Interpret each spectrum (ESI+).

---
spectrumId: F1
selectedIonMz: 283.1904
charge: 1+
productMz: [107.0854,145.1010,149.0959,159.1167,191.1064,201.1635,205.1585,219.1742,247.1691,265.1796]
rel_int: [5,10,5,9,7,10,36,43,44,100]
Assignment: Assigned ions: 265.1796 C16H25O3+, 247.1691 C16H23O2+, 219.1742 C15H23O+, 205.1585 C14H21O+, 201.1635 C15H21+, 145.1010 C11H13+. Ion C16H27O4+, likely [M+H]+ of C16H26O4; structure open. Confidence 0.98. Elutes at 7.7 min.

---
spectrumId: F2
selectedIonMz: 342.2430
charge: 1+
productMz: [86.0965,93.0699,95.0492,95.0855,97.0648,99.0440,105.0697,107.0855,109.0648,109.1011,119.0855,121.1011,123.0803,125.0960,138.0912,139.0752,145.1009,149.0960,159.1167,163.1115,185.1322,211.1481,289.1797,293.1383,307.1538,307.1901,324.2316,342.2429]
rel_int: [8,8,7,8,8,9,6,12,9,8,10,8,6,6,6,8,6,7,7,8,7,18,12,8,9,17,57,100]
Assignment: Assigned ions: 324.2316 C22H30NO+, 211.1481 C16H19+, 119.0855 C9H11+, 107.0855 C8H11+. The ion is C22H32NO2+. Confidence 0.99. Elutes at 7.7 min.

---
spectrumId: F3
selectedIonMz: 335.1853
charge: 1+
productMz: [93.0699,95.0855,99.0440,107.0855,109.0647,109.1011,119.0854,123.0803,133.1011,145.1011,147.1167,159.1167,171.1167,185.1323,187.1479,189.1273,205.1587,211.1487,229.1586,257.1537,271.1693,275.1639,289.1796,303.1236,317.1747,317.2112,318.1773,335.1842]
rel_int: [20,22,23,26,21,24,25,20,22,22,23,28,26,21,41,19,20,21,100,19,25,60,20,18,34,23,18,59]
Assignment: The ion is C19H27O5+. Confidence 0.99. Elutes at 7.7 min.

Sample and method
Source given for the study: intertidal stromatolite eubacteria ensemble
Acquired on: Q Exactive
Study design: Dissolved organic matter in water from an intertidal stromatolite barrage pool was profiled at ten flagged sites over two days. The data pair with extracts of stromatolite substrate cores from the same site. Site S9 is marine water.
Extract: methanol (100%)
Setting: stromatolite barrage pool
Material: pool water (dissolved organic matter)
Method: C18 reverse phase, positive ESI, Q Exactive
Site: S3
Study: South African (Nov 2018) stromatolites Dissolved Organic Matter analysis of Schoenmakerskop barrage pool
